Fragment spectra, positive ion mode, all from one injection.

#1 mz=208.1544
- > 40 %: 115.0757 [C6H11O2+ (C3H11NO2 lost)]
- 10–40 %: 75.0447 [C3H7O2+] 97.0653 [C6H9O+] 117.0913 [C6H13O2+ (C3H9NO2 lost)] 133.0861 163.0753 190.1227 191.1279 [C9H19O4+ (NH3 lost)]
- ≤ 10 %: 107.0859 [C8H11+] 135.0805 173.1173 [C9H17O3+ (H2O + NH3 lost)] 190.0501 190.0863 191.0700
ID: Likely formula C9H18O4 ([M+NH4]+, ion C9H22NO4+). Observed at 188 s.

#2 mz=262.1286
- > 40 %: 125.0962 [C8H13O+] 141.0545 [C7H9O3+] 199.0964 [C10H15O4+ (CH5NO2 lost)] 245.1018 [C11H17O6+ (NH3 lost)]
- 10–40 %: 83.0861 [C6H11+] 97.0652 [C6H9O+] 107.0858 [C8H11+] 109.0651 [C7H9O+]
- ≤ 10 %: 153.0909 [C9H13O2+] 163.0752 [C10H11O2+ (CH9NO4 lost)] 171.1015 [C9H15O3+ (C2H5NO3 lost)] 181.0857 [C10H13O3+ (CH7NO3 lost)]
ID: Likely formula C11H16O6 ([M+NH4]+, ion C11H20NO6+). Observed at 189 s.

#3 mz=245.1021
- > 40 %: 83.0860 [C6H11+] 97.0651 [C6H9O+] 107.0858 [C8H11+] 125.0961 [C8H13O+] 141.0545 [C7H9O3+] 199.0963 [C10H15O4+ (CH2O2 lost)]
- 10–40 %: 86.0969 109.0650 [C7H9O+] 153.0908 [C9H13O2+ (C2H4O4 lost)] 201.1214
- ≤ 10 %: 83.0496 [C5H7O+] 111.0806 [C7H11O+] 163.0751 [C10H11O2+ (CH6O4 lost)] 171.1014 [C9H15O3+ (C2H2O3 lost)] 181.0856 [C10H13O3+ (CH2O2 + H2O lost)] 227.1175 245.1008 [C11H17O6+ (precursor)]
ID: Precursor ion composition C11H17O6+; no structure assigned. May be an in-source fragment of scan 2. Observed at 191 s.

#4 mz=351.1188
- > 40 %: 333.1082 [C16H17N2O6+ (H2O lost)] 351.1182 [C16H19N2O7+ (precursor)]
- 10–40 %: 315.0974 [C16H15N2O5+ (2 H2O lost)]
- ≤ 10 %: 241.0977 [C14H13N2O2+] 269.0924 [C15H13N2O3+ (CH6O4 lost)] 273.0871 [C14H13N2O4+ (C2H6O3 lost)] 287.1028 [C15H15N2O4+ (CH2O2 + H2O lost)] 297.0868 [C16H13N2O4+ (3 H2O lost)] 301.1180 319.1273 333.1430
ID: Likely formula C16H18N2O7 ([M+H]+, ion C16H19N2O7+). Observed at 192 s.

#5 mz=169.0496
- > 40 %: 169.0493 [C8H9O4+ (precursor)]
- 10–40 %: 95.0859 123.0441 [C7H7O2+ (CH2O2 lost)]
- ≤ 10 %: 79.0547 [C6H7+ (C2H2O4 lost)] 83.0496 [C5H7O+ (C3H2O3 lost)] 95.0495 [C6H7O+ (C2H2O3 lost)] 97.0651 [C6H9O+ (C2O3 lost)] 109.0650 111.0442 [C6H7O2+ (C2H2O2 lost)] 113.0235 [C5H5O3+ (C3H4O lost)] 113.0598 [C6H9O2+ (C2O2 lost)] 123.0804 151.0752
ID: Likely formula C8H8O4 ([M+H]+, ion C8H9O4+). Observed at 193 s.

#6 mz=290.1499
- > 40 %: 242.1288 [C14H16N3O+ (CH4O2 lost)] 290.1490 [C15H20N3O3+ (precursor)]
- 10–40 %: 259.1315 [C14H17N3O2+•]
- ≤ 10 %: 109.0651 [C7H9O+] 137.0711 [C7H9N2O+] 153.0658 [C7H9N2O2+] 163.0869 [C9H11N2O+] 164.0905 174.0750 175.0869 [C10H11N2O+] 176.0907 195.1031 200.0817 [C11H10N3O+ (C4H10O2 lost)] 209.0811 212.1072 [C14H14NO+ (CH6N2O2 lost)] 213.1022 [C13H13N2O+ (C2H7NO2 lost)] 214.0971 [C12H12N3O+ (C3H8O2 lost)] 215.1204 219.0983 229.1204 [C13H15N3O+•] 230.0924 [C12H12N3O2+ (C3H8O lost)] 230.1287 [C13H16N3O+ (C2H4O2 lost)] 231.1367 232.1445 [C13H18N3O+ (C2H2O2 lost)] 237.1124 241.1211 [C14H15N3O+•] 243.1364 [C14H17N3O+•] 244.1092 [C13H14N3O2+ (C2H6O lost)] 244.1443 [C14H18N3O+ (CH2O2 lost)] 246.1135 [C14H16NO3+ (CH4N2 lost)] 255.0860 255.1210 258.1123 260.1393 [C14H18N3O2+ (CH2O lost)] 272.1045 272.1391 [C15H18N3O2+ (H2O lost)]
ID: Likely formula C15H19N3O3 ([M+H]+, ion C15H20N3O3+). Observed at 195 s.

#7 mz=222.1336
- > 40 %: 115.0757 [C6H11O2+] 131.0704 [C6H11O3+ (C3H9NO2 lost)]
- 10–40 %: 97.0653 [C6H9O+] 103.0758 [C5H11O2+] 133.0860 204.1021
- ≤ 10 %: 159.1016 [C8H15O3+ (CH5NO2 lost)] 176.1066 204.1205 205.1073
ID: The ion is C9H20NO5+. Observed at 195 s.

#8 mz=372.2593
- > 40 %: 89.0603 [C4H9O2+] 133.0861 327.2014 [C14H31O8+ (C2H7N lost)]
- 10–40 %: 177.1124 [C8H17O4+]
- ≤ 10 %: 87.0446 [C4H7O2+] 103.0395 [C4H7O3+] 221.1383 239.1489 [C10H23O6+] 283.1750 [C12H27O7+ (C4H11NO lost)] 319.1177 337.0914 337.1287 372.2572 [C16H38NO8+ (precursor)]
ID: Likely formula C16H34O8 ([M+NH4]+, ion C16H38NO8+). Class: Organooxygen compounds. Observed at 195 s.
Ranked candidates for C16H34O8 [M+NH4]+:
CCOCCOCCOCCOCCOCCOCCOCCO (20%)
other (80%)

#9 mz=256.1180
- > 40 %: 181.0858 [C10H13O3+ (C2H5NO2 lost)]
- 10–40 %: 139.0753 [C8H11O2+] 180.1019 [C10H14NO2+ (C2H4O3 lost)] 256.1172 [C12H18NO5+ (precursor)]
ID: Likely formula C12H17NO5 ([M+H]+, ion C12H18NO5+). Class: Carboxylic acids and derivatives. Observed at 196 s.

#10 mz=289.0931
- > 40 %: 163.0865 [C9H11N2O+] 175.0865 [C10H11N2O+] 289.0925 [C13H13N4O4+ (precursor)]
- 10–40 %: 162.0787 [C9H10N2O+•] 173.0709 [C10H9N2O+] 218.0925 [C11H12N3O2+ (C2HNO2 lost)] 244.0716 [C12H10N3O3+ (CH3NO lost)] 245.1282 247.0711 [C12H11N2O4+ (CH2N2 lost)] 271.1075
- ≤ 10 %: 147.0915 [C9H11N2+] 161.0709 [C9H9N2O+] 201.0657 [C11H9N2O2+ (C2H4N2O2 lost)] 243.1129
ID: Likely formula C13H12N4O4 ([M+H]+, ion C13H13N4O4+). Observed at 196 s.

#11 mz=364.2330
- > 40 %: 102.0554 [C4H8NO2+] 346.2227 [C17H32NO6+ (H2O lost)]
- 10–40 %: 120.0658 [C4H10NO3+] 328.2122 [C17H30NO5+ (2 H2O lost)] 346.1081
- ≤ 10 %: 93.0703 [C7H9+] 95.0496 [C6H7O+] 107.0858 [C8H11+] 109.0651 [C7H9O+]
ID: Tentative composition C17H34NO7+. Observed at 197 s.

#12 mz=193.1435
- > 40 %: 117.0913 [C6H13O2+ (C3H8O2 lost)]
- 10–40 %: 97.0289 119.0858 147.0806 166.0612 175.0752
- ≤ 10 %: 91.0548 [C7H7+] 99.0810 [C6H11O+ (C3H10O3 lost)] 105.0704 [C8H9+ (CH12O4 lost)] 133.0650 140.0819 151.0755 165.0911
ID: Likely formula C9H20O4 ([M+H]+, ion C9H21O4+). Observed at 198 s.

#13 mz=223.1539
- > 40 %: 89.0603 [C4H9O2+] 103.0758 [C5H11O2+] 205.1044
- 10–40 %: 83.0497 [C5H7O+] 93.0704 [C7H9+] 95.0496 [C6H7O+] 107.0707 [C4H11O3+] 107.0859 [C8H11+] 116.0790 117.0913 [C6H13O2+] 121.0650 [C8H9O+] 135.0806 147.1016 [C7H15O3+ (C3H8O2 lost)] 149.0962 159.0806 159.1169 163.0753 163.1117 165.0910 177.0901 195.1010 205.1225 205.1349
- ≤ 10 %: 95.0860 [C7H11+] 99.0445 [C5H7O2+] 111.0808 [C7H11O+] 115.0756 [C6H11O2+] 119.0858 [C9H11+] 121.1014 123.0807 131.0856 135.1169 139.0755 [C8H11O2+ (C2H12O3 lost)] 177.1251 187.1117 204.9877
ID: Likely formula C10H22O5 ([M+H]+, ion C10H23O5+). Observed at 198 s.

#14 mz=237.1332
- > 40 %: 103.0394 [C4H7O3+] 117.0549 [C5H9O3+]
- 10–40 %: 103.0757 [C5H11O2+]
- ≤ 10 %: 101.0601 [C5H9O2+] 117.0913 [C6H13O2+] 121.0498 [C4H9O4+] 133.0860 161.0808 [C7H13O4+ (C3H8O2 lost)]
ID: Likely formula C10H20O6 ([M+H]+, ion C10H21O6+). Class: Carboxylic acids and derivatives. Observed at 199 s.

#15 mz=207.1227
- > 40 %: 131.0704 [C6H11O3+ (C3H8O2 lost)]
- 10–40 %: 103.0758 [C5H11O2+] 117.0913 [C6H13O2+ (C3H6O3 lost)]
- ≤ 10 %: 85.0654 [C5H9O+]
ID: Tentative composition C9H19O5+. Observed at 199 s.
Ranked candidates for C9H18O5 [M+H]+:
2-(2-hydroxypropoxy)propyl 2-hydroxypropanoate, CC(O)COC(C)COC(=O)C(C)O (13%)
CC(O)COCC(C)OC(=O)C(C)O (in silico) (5%)
other (82%)

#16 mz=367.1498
- > 40 %: 271.1074 [C15H15N2O3+ (C2H8O4 lost)]
- 10–40 %: 229.0972 [C13H13N2O2+] 243.1127 [C14H15N2O2+] 257.0919 [C14H13N2O3+] 287.1019 299.1023 [C16H15N2O4+ (CH8O3 lost)] 317.1128 [C16H17N2O5+ (CH6O2 lost)] 331.0919 335.1234 [C16H19N2O6+ (CH4O lost)] 349.1021
- ≤ 10 %: 215.1183 [C13H15N2O+] 245.0920 [C13H13N2O3+] 273.1230 [C15H17N2O3+ (C2H6O4 lost)] 281.0917 [C16H13N2O3+ (CH10O4 lost)] 289.1176 [C15H17N2O4+ (C2H6O3 lost)] 305.1129 [C15H17N2O5+ (C2H6O2 lost)] 313.0811
ID: Likely formula C17H22N2O7 ([M+H]+, ion C17H23N2O7+). Observed at 200 s.

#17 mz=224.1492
- > 40 %: 131.0703 [C6H11O3+ (C3H11NO2 lost)]
- 10–40 %: 103.0757 [C5H11O2+] 117.0912 [C6H13O2+]
- ≤ 10 %: 161.1171 [C8H17O3+ (CH5NO2 lost)] 206.1177 207.1225 [C9H19O5+ (NH3 lost)]
ID: The ion is C9H22NO5+. Observed at 200 s.

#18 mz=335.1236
- > 40 %: 271.1076 [C15H15N2O3+ (CH2O2 + H2O lost)]
- 10–40 %: 229.0972 [C13H13N2O2+] 243.1129 [C14H15N2O2+ (C2H4O4 lost)] 245.0921 [C13H13N2O3+ (C3H6O3 lost)] 257.0921 [C14H13N2O3+ (C2H6O3 lost)] 268.0505 281.0919 [C16H13N2O3+ (3 H2O lost)] 287.1024 [C15H15N2O4+ (CH4O2 lost)] 289.1182 [C15H17N2O4+ (CH2O2 lost)] 299.1024 [C16H15N2O4+ (2 H2O lost)] 317.1124 335.1225 [C16H19N2O6+ (precursor)]
- ≤ 10 %: 215.1184 [C13H15N2O+] 253.0974 [C15H13N2O2+ (CH6O4 lost)] 259.1078 [C14H15N2O3+ (C2H4O3 lost)] 273.1232 [C15H17N2O3+ (CH2O3 lost)] 305.1129 [C15H17N2O5+ (CH2O lost)] 317.1488
ID: The ion is C16H19N2O6+. May be an in-source fragment of scan 16. Observed at 201 s.

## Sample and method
Organism listed for the study: Bacillariophyta
Acquired on: Q Exactive
Preparation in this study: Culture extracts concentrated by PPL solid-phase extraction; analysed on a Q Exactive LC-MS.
Sample: extract: PPL solid-phase extraction
Study: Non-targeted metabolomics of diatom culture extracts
